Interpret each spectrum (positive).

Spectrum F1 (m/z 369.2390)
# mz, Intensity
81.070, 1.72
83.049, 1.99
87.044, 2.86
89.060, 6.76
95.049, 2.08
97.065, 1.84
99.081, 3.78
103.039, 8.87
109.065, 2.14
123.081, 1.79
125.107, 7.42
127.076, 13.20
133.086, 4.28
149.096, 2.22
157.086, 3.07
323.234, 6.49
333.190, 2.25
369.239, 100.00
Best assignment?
C19H33N2O5+; most likely C19H32N2O5 as [M+H]+. No structure assigned. Estimated probability 0.85. Elutes at 3.5 min.
Structure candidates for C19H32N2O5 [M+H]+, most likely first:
Perindopril, CCCC(NC(C)C(=O)N1C(C(=O)O)CC2CCCCC21)C(=O)OCC: 44%
other: 56%
Assigned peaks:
81.070 = C6H9+
83.049 = C5H7O+
87.044 = C4H7O2+
95.049 = C6H7O+
97.065 = C6H9O+
99.081 = C6H11O+
103.039 = C4H7O3+
109.065 = C7H9O+
123.081 = C8H11O+
125.107 = C7H13N2+
127.076 = C7H11O2+
149.096 = C10H13O+
157.086 = C8H13O3+
323.234 = C18H31N2O3+
369.239 = C19H33N2O5+ precursor

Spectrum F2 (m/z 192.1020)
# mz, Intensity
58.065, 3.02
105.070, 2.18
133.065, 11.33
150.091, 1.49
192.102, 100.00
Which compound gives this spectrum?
The ion is C11H14NO2+. Estimated probability 1.00. Elutes at 3.6 min.
Assigned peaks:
58.065 = C3H8N+
105.070 = C8H9+
133.065 = C9H9O+
150.091 = C9H12NO+
192.102 = C11H14NO2+ precursor

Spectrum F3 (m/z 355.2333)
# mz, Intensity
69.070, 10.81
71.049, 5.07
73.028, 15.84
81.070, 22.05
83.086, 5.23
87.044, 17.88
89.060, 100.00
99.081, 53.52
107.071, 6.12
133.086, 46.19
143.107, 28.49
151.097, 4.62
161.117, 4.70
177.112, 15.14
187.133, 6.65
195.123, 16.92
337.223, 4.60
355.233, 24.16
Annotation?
C16H35O8+; most likely C16H34O8 as [M+H]+. No structure assigned. Estimated probability 0.97. Elutes at 3.6 min.
Structure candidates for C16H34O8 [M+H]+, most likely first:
CCC(CO)(COCCOCCO)COCCOCCOCCO (in silico): 15%
other: 85%
Assigned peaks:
69.070 = C5H9+
71.049 = C4H7O+
73.028 = C3H5O2+
81.070 = C6H9+
83.086 = C6H11+
87.044 = C4H7O2+
89.060 = C4H9O2+
99.081 = C6H11O+
107.071 = C4H11O3+
133.086 = C6H13O3+
143.107 = C8H15O2+
151.097 = C6H15O4+
161.117 = C8H17O3+
177.112 = C8H17O4+
187.133 = C10H19O3+
195.123 = C8H19O5+
337.223 = C16H33O7+
355.233 = C16H35O8+ precursor

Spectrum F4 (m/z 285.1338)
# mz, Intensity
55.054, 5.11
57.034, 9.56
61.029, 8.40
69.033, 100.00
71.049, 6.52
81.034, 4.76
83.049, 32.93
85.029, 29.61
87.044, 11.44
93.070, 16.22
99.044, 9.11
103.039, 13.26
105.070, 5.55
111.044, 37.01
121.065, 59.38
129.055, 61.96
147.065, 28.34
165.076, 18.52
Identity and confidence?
The ion is C14H21O6+. Estimated probability 1.00. Elutes at 3.6 min.
Assigned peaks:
55.054 = C4H7+
57.034 = C3H5O+
61.029 = C2H5O2+
69.033 = C4H5O+
71.049 = C4H7O+
81.034 = C5H5O+
83.049 = C5H7O+
85.029 = C4H5O2+
87.044 = C4H7O2+
93.070 = C7H9+
99.044 = C5H7O2+
103.039 = C4H7O3+
105.070 = C8H9+
111.044 = C6H7O2+
121.065 = C8H9O+
129.055 = C6H9O3+
147.065 = C6H11O4+
165.076 = C6H13O5+

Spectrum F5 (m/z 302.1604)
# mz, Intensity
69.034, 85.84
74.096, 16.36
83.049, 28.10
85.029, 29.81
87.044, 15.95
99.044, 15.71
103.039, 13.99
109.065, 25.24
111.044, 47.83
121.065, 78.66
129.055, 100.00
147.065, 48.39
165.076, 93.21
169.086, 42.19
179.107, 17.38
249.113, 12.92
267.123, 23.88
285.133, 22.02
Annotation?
The ion is C14H24NO6+. Estimated probability 0.99. Elutes at 3.6 min.
Assigned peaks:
69.034 = C4H5O+
83.049 = C5H7O+
85.029 = C4H5O2+
87.044 = C4H7O2+
99.044 = C5H7O2+
103.039 = C4H7O3+
109.065 = C7H9O+
111.044 = C6H7O2+
121.065 = C8H9O+
129.055 = C6H9O3+
147.065 = C6H11O4+
165.076 = C6H13O5+
169.086 = C9H13O3+
179.107 = C11H15O2+
249.113 = C14H17O4+
267.123 = C14H19O5+
285.133 = C14H21O6+

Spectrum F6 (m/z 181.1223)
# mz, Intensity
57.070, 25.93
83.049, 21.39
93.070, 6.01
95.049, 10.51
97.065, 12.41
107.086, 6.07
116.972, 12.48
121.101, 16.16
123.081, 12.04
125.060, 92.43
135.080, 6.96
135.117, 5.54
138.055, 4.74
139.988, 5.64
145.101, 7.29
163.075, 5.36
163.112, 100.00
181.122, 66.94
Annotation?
The ion is C11H17O2+. Estimated probability 1.00. Elutes at 3.6 min.
Assigned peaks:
57.070 = C4H9+
83.049 = C5H7O+
93.070 = C7H9+
95.049 = C6H7O+
97.065 = C6H9O+
107.086 = C8H11+
121.101 = C9H13+
123.081 = C8H11O+
125.060 = C7H9O2+
135.080 = C9H11O+
135.117 = C10H15+
145.101 = C11H13+
163.112 = C11H15O+
181.122 = C11H17O2+ precursor

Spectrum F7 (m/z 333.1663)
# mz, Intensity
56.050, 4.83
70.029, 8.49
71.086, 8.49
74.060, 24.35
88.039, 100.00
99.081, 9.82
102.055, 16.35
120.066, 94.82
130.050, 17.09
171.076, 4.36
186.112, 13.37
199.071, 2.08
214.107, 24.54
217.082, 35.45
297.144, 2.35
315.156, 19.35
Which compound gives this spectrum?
C14H25N2O7+; most likely C14H24N2O7 as [M+H]+. No structure assigned. Class: Carboxylic acids and derivatives. Estimated probability 1.00. Elutes at 3.7 min.
Structure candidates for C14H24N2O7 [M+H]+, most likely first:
CCCCCC(=O)NC(CC(=O)O)C(=O)NC(C(=O)O)C(C)O (in silico): 19%
other: 81%
Assigned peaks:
56.050 = C3H6N+
70.029 = C3H4NO+
71.086 = C5H11+
74.060 = C3H8NO+
88.039 = C3H6NO2+
99.081 = C6H11O+
102.055 = C4H8NO2+
120.066 = C4H10NO3+
130.050 = C5H8NO3+
171.076 = C7H11N2O3+
186.112 = C9H16NO3+
214.107 = C10H16NO4+
217.082 = C8H13N2O5+
315.156 = C14H23N2O6+

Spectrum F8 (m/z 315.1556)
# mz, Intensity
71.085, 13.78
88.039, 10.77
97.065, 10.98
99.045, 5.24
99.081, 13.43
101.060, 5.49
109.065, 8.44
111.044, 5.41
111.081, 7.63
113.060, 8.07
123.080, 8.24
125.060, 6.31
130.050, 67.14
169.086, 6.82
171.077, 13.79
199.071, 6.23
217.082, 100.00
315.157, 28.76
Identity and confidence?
The ion is C14H23N2O6+. Estimated probability 1.00. Possibly an in-source product of F7. Elutes at 3.7 min.
Assigned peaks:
71.085 = C5H11+
88.039 = C3H6NO2+
97.065 = C6H9O+
99.045 = C5H7O2+
99.081 = C6H11O+
101.060 = C5H9O2+
109.065 = C7H9O+
111.044 = C6H7O2+
111.081 = C7H11O+
113.060 = C6H9O2+
123.080 = C8H11O+
125.060 = C7H9O2+
130.050 = C5H8NO3+
169.086 = C9H13O3+
171.077 = C7H11N2O3+
199.071 = C8H11N2O4+
217.082 = C8H13N2O5+
315.157 = C14H23N2O6+ precursor

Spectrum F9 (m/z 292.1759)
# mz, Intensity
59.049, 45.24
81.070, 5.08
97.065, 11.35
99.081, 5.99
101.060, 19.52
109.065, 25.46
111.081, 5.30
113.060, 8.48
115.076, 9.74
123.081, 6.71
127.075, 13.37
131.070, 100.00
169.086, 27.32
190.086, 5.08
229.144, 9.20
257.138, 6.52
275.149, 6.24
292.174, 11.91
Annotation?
C13H26NO6+; most likely C13H22O6 as [M+NH4]+. No structure assigned. Estimated probability 0.92. Elutes at 3.7 min.
Assigned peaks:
59.049 = C3H7O+
81.070 = C6H9+
97.065 = C6H9O+
99.081 = C6H11O+
101.060 = C5H9O2+
109.065 = C7H9O+
111.081 = C7H11O+
113.060 = C6H9O2+
115.076 = C6H11O2+
123.081 = C8H11O+
127.075 = C7H11O2+
131.070 = C6H11O3+
190.086 = C11H12NO2+
229.144 = C12H21O4+
257.138 = C13H21O5+
275.149 = C13H23O6+
292.174 = C13H26NO6+ precursor

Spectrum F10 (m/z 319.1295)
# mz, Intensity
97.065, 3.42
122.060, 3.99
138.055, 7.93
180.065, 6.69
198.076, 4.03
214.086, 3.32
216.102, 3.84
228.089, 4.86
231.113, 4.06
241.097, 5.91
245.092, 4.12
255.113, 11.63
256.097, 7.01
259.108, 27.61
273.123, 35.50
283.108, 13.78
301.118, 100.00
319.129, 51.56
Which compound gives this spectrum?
C16H19N2O5+; most likely C16H18N2O5 as [M+H]+. No structure assigned. Estimated probability 0.91. Elutes at 3.7 min.
Assigned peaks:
138.055 = C7H8NO2+
180.065 = C9H10NO3+
198.076 = C9H12NO4+
231.113 = C13H15N2O2+
241.097 = C14H13N2O2+
245.092 = C13H13N2O3+
255.113 = C15H15N2O2+
256.097 = C15H14NO3+
259.108 = C14H15N2O3+
273.123 = C15H17N2O3+
283.108 = C16H15N2O3+
301.118 = C16H17N2O4+
319.129 = C16H19N2O5+ precursor

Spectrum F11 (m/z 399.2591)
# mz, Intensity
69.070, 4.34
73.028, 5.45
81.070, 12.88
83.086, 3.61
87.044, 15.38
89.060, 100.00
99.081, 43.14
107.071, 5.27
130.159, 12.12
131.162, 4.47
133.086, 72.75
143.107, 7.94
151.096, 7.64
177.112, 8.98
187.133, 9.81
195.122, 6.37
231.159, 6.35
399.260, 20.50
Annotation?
C18H39O9+; most likely C18H38O9 as [M+H]+. No structure assigned. Class: Organooxygen compounds. Estimated probability 0.99. Elutes at 3.7 min.
Structure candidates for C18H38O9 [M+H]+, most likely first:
CCC(CO)(COCCOCCOCCO)COCCOCCOCCO (in silico): 8%
CCC(COCCOCCO)(COCCOCCO)COCCOCCO: 5%
other: 87%
Assigned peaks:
69.070 = C5H9+
73.028 = C3H5O2+
81.070 = C6H9+
87.044 = C4H7O2+
89.060 = C4H9O2+
99.081 = C6H11O+
107.071 = C4H11O3+
133.086 = C6H13O3+
143.107 = C8H15O2+
151.096 = C6H15O4+
177.112 = C8H17O4+
187.133 = C10H19O3+
195.122 = C8H19O5+
399.260 = C18H39O9+ precursor

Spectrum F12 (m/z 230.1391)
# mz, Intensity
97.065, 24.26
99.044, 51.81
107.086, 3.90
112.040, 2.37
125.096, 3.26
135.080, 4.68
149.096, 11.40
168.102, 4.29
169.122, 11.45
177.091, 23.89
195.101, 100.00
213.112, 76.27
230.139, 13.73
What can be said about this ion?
The ion is C11H20NO4+. Estimated probability 1.00. Elutes at 3.7 min.
Assigned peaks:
97.065 = C6H9O+
99.044 = C5H7O2+
135.080 = C9H11O+
149.096 = C10H13O+
168.102 = C9H14NO2+
169.122 = C10H17O2+
177.091 = C11H13O2+
195.101 = C11H15O3+
213.112 = C11H17O4+
230.139 = C11H20NO4+ precursor

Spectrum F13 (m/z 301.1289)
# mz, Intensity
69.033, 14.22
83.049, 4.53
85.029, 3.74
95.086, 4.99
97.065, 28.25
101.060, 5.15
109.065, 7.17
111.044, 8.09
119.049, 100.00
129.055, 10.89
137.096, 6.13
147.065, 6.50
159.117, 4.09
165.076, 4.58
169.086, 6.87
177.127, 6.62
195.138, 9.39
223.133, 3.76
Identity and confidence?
The ion is C14H21O7+. Estimated probability 1.00. Elutes at 3.8 min.
Assigned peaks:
69.033 = C4H5O+
83.049 = C5H7O+
95.086 = C7H11+
97.065 = C6H9O+
101.060 = C5H9O2+
109.065 = C7H9O+
111.044 = C6H7O2+
119.049 = C8H7O+
129.055 = C6H9O3+
137.096 = C9H13O+
147.065 = C6H11O4+
159.117 = C12H15+
165.076 = C6H13O5+
169.086 = C9H13O3+
177.127 = C12H17O+
195.138 = C12H19O2+

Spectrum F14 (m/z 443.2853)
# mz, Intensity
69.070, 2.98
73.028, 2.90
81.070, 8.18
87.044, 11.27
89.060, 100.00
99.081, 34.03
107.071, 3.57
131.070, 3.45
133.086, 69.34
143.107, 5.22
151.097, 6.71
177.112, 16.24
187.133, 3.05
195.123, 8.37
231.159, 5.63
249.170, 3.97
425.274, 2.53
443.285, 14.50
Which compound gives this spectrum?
C20H43O10+; most likely C20H42O10 as [M+H]+. No structure assigned. Class: Organooxygen compounds. Estimated probability 0.97. Elutes at 3.8 min.
Structure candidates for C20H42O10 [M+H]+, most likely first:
CCC(CO)(COCCOCCOCCO)COCCOCCOCCOCCO (in silico): 8%
CCC(COCCOCCO)(COCCOCCO)COCCOCCOCCO: 7%
CCC(O)COCCOCCOCCOCCOCCOCCOCCOCCO: 4%
OCCOCCOCCOCCOCCCCC(O)COCCOCCOCCO (in silico): 3%
other: 78%
Assigned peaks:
81.070 = C6H9+
87.044 = C4H7O2+
89.060 = C4H9O2+
99.081 = C6H11O+
133.086 = C6H13O3+
143.107 = C8H15O2+
151.097 = C6H15O4+
177.112 = C8H17O4+
195.123 = C8H19O5+
231.159 = C12H23O4+
443.285 = C20H43O10+ precursor

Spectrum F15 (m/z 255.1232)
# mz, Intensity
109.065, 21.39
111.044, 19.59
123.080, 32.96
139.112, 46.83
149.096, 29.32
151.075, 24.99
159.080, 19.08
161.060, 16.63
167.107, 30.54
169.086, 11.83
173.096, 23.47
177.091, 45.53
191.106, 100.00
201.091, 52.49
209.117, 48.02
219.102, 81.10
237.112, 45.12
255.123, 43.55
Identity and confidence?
The ion is C13H19O5+. Estimated probability 1.00. Elutes at 3.8 min.
Assigned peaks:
109.065 = C7H9O+
111.044 = C6H7O2+
123.080 = C8H11O+
139.112 = C9H15O+
149.096 = C10H13O+
151.075 = C9H11O2+
159.080 = C11H11O+
161.060 = C10H9O2+
167.107 = C10H15O2+
169.086 = C9H13O3+
173.096 = C12H13O+
177.091 = C11H13O2+
191.106 = C12H15O2+
201.091 = C13H13O2+
209.117 = C12H17O3+
219.102 = C13H15O3+
237.112 = C13H17O4+
255.123 = C13H19O5+ precursor

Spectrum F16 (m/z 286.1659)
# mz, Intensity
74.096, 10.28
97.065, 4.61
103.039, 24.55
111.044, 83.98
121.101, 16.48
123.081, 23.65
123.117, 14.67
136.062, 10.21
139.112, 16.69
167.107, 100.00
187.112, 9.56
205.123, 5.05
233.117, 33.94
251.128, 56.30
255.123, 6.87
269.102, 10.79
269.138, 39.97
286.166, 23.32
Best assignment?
The ion is C14H24NO5+. Estimated probability 1.00. Elutes at 3.9 min.
Assigned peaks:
97.065 = C6H9O+
103.039 = C4H7O3+
111.044 = C6H7O2+
121.101 = C9H13+
123.081 = C8H11O+
123.117 = C9H15+
139.112 = C9H15O+
167.107 = C10H15O2+
187.112 = C13H15O+
205.123 = C13H17O2+
233.117 = C14H17O3+
251.128 = C14H19O4+
255.123 = C13H19O5+
269.138 = C14H21O5+
286.166 = C14H24NO5+ precursor

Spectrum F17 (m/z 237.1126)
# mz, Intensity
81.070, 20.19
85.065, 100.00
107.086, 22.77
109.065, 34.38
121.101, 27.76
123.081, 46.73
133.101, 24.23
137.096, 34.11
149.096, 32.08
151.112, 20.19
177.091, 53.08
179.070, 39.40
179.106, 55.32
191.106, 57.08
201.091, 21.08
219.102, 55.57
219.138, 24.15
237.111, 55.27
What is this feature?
Unassigned. Elutes at 3.9 min.

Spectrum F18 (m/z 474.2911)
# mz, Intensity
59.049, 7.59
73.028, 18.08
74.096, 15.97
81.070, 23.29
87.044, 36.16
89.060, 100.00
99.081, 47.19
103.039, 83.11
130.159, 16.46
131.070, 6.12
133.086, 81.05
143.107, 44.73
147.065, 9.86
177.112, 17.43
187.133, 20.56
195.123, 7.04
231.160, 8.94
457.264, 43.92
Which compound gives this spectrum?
C20H44NO11+; most likely C20H40O11 as [M+NH4]+. No structure assigned. Estimated probability 0.97. Elutes at 3.9 min.
Assigned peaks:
59.049 = C3H7O+
73.028 = C3H5O2+
81.070 = C6H9+
87.044 = C4H7O2+
89.060 = C4H9O2+
99.081 = C6H11O+
103.039 = C4H7O3+
131.070 = C6H11O3+
133.086 = C6H13O3+
143.107 = C8H15O2+
147.065 = C6H11O4+
177.112 = C8H17O4+
187.133 = C10H19O3+
195.123 = C8H19O5+
231.160 = C12H23O4+
457.264 = C20H41O11+

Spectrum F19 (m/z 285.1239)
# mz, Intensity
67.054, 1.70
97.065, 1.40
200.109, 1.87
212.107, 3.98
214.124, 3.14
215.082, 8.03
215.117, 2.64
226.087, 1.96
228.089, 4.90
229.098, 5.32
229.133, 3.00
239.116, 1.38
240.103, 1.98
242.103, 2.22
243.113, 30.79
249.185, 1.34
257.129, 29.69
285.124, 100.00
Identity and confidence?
The ion is C16H17N2O3+. Estimated probability 0.99. Elutes at 3.9 min.
Assigned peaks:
67.054 = C5H7+
97.065 = C6H9O+
212.107 = C14H14NO+
215.082 = C12H11N2O2+
226.087 = C14H12NO2+
228.089 = C13H12N2O2+•
229.098 = C13H13N2O2+
229.133 = C14H17N2O+
240.103 = C15H14NO2+
243.113 = C14H15N2O2+
257.129 = C15H17N2O2+
285.124 = C16H17N2O3+ precursor

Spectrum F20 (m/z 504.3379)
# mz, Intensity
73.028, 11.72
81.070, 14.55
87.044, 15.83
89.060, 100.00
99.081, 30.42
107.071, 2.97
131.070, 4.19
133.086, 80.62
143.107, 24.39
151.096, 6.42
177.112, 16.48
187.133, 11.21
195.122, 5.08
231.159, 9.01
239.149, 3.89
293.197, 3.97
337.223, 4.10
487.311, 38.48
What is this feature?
C22H50NO11+; most likely C22H46O11 as [M+NH4]+. No structure assigned. Class: Organooxygen compounds. Estimated probability 1.00. Elutes at 3.9 min.
Assigned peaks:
73.028 = C3H5O2+
81.070 = C6H9+
87.044 = C4H7O2+
89.060 = C4H9O2+
99.081 = C6H11O+
131.070 = C6H11O3+
133.086 = C6H13O3+
143.107 = C8H15O2+
151.096 = C6H15O4+
177.112 = C8H17O4+
187.133 = C10H19O3+
195.122 = C8H19O5+
231.159 = C12H23O4+
487.311 = C22H47O11+

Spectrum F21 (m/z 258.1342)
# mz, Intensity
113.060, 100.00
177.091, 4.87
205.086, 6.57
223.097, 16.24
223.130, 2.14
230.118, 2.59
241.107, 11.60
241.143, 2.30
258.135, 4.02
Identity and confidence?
The ion is C12H20NO5+. Estimated probability 1.00. Elutes at 3.9 min.
Assigned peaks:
113.060 = C6H9O2+
177.091 = C11H13O2+
205.086 = C12H13O3+
223.097 = C12H15O4+
241.107 = C12H17O5+
258.135 = C12H20NO5+ precursor

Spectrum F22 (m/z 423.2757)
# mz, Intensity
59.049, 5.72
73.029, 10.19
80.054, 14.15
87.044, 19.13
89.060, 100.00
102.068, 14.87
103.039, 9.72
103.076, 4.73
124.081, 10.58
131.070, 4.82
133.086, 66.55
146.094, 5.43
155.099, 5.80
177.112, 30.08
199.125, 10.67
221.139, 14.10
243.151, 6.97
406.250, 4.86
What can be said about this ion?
Unassigned. Elutes at 3.9 min.

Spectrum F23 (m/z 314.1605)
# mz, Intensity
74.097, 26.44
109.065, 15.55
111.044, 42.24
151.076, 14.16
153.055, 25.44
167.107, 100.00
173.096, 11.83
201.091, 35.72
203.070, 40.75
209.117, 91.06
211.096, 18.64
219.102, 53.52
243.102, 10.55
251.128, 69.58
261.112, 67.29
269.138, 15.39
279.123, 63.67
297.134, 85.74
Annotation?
The ion is C15H24NO6+. Estimated probability 1.00. Elutes at 4.0 min.
Assigned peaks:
109.065 = C7H9O+
111.044 = C6H7O2+
151.076 = C9H11O2+
153.055 = C8H9O3+
167.107 = C10H15O2+
173.096 = C12H13O+
201.091 = C13H13O2+
203.070 = C12H11O3+
209.117 = C12H17O3+
211.096 = C11H15O4+
219.102 = C13H15O3+
243.102 = C15H15O3+
251.128 = C14H19O4+
261.112 = C15H17O4+
269.138 = C14H21O5+
279.123 = C15H19O5+
297.134 = C15H21O6+

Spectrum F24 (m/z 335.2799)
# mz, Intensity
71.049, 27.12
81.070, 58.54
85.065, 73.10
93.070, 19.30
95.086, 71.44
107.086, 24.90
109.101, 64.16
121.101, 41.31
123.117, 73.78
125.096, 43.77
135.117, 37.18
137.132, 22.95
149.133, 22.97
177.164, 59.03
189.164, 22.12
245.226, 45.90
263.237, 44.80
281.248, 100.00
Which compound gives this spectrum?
C18H39O5+; most likely C18H38O5 as [M+H]+. No structure assigned. Estimated probability 0.98. Elutes at 4.0 min.
Assigned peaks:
71.049 = C4H7O+
81.070 = C6H9+
85.065 = C5H9O+
93.070 = C7H9+
95.086 = C7H11+
107.086 = C8H11+
109.101 = C8H13+
121.101 = C9H13+
123.117 = C9H15+
125.096 = C8H13O+
135.117 = C10H15+
137.132 = C10H17+
149.133 = C11H17+
177.164 = C13H21+
245.226 = C18H29+
263.237 = C18H31O+
281.248 = C18H33O2+

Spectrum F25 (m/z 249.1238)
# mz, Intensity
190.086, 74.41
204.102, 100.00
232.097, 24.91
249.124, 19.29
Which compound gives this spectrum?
C13H17N2O3+; most likely C13H16N2O3 as [M+H]+. No structure assigned. Estimated probability 0.93. Elutes at 4.0 min.
Structure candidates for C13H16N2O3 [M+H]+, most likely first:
2-(5-methoxy-1,3-dimethyl-2-oxoindol-3-yl)acetamide, COc1ccc2c(c1)C(C)(CC(N)=O)C(=O)N2C: 30%
other: 70%
Assigned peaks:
190.086 = C11H12NO2+
204.102 = C12H14NO2+
232.097 = C13H14NO3+
249.124 = C13H17N2O3+ precursor

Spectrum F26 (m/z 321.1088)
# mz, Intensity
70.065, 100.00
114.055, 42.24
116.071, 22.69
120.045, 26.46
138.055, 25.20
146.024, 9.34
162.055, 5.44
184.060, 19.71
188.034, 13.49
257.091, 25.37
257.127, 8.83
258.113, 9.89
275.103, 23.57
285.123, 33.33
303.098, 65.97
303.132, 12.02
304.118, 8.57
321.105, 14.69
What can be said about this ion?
C15H17N2O6+; most likely C15H16N2O6 as [M+H]+. No structure assigned. Estimated probability 0.99. Elutes at 4.0 min.
Structure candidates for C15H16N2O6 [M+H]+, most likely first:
O=C(CC(=O)N1CCCC1C(=O)O)Nc1ccccc1C(=O)O (in silico): 21%
other: 79%
Assigned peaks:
70.065 = C4H8N+
114.055 = C5H8NO2+
116.071 = C5H10NO2+
120.045 = C7H6NO+
138.055 = C7H8NO2+
162.055 = C9H8NO2+
184.060 = C8H10NO4+
188.034 = C10H6NO3+
257.091 = C14H13N2O3+
275.103 = C14H15N2O4+
303.098 = C15H15N2O5+
321.105 = C15H17N2O6+ precursor

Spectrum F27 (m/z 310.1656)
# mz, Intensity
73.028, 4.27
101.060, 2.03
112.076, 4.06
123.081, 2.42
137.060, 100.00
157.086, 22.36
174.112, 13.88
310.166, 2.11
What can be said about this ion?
The ion is C16H24NO5+. Estimated probability 0.98. Elutes at 4.0 min.
Assigned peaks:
73.028 = C3H5O2+
112.076 = C6H10NO+
137.060 = C8H9O2+
157.086 = C8H13O3+
174.112 = C8H16NO3+
310.166 = C16H24NO5+ precursor

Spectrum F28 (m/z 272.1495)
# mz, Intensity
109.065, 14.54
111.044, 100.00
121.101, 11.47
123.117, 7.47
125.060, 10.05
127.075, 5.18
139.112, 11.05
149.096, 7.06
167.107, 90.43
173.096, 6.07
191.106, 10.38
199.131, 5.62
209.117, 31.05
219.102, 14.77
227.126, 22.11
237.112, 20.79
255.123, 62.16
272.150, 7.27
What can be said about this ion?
C13H22NO5+; most likely C13H18O5 as [M+NH4]+. No structure assigned. Estimated probability 0.97. Elutes at 4.1 min.
Assigned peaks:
109.065 = C7H9O+
111.044 = C6H7O2+
121.101 = C9H13+
123.117 = C9H15+
125.060 = C7H9O2+
127.075 = C7H11O2+
139.112 = C9H15O+
149.096 = C10H13O+
167.107 = C10H15O2+
173.096 = C12H13O+
191.106 = C12H15O2+
209.117 = C12H17O3+
219.102 = C13H15O3+
237.112 = C13H17O4+
255.123 = C13H19O5+
272.150 = C13H22NO5+ precursor

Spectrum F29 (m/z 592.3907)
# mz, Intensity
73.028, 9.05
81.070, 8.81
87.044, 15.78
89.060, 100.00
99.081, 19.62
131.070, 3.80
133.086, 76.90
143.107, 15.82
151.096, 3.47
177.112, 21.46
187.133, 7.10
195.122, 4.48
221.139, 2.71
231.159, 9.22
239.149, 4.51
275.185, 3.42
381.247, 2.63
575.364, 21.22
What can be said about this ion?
C26H58NO13+; most likely C26H54O13 as [M+NH4]+. No structure assigned. Class: Organooxygen compounds. Estimated probability 0.99. Elutes at 4.1 min.
Assigned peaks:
73.028 = C3H5O2+
81.070 = C6H9+
87.044 = C4H7O2+
89.060 = C4H9O2+
99.081 = C6H11O+
133.086 = C6H13O3+
143.107 = C8H15O2+
177.112 = C8H17O4+
187.133 = C10H19O3+
195.122 = C8H19O5+
231.159 = C12H23O4+
239.149 = C10H23O6+
575.364 = C26H55O13+

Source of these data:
Species named by the depositors: Cyanobacteria
Instrument: Q Exactive
Study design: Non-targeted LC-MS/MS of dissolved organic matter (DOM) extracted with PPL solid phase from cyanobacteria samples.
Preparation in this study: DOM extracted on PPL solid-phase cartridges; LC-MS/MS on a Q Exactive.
Material: dissolved organic matter PPL extract
Extract: PPL solid phase extraction
Project: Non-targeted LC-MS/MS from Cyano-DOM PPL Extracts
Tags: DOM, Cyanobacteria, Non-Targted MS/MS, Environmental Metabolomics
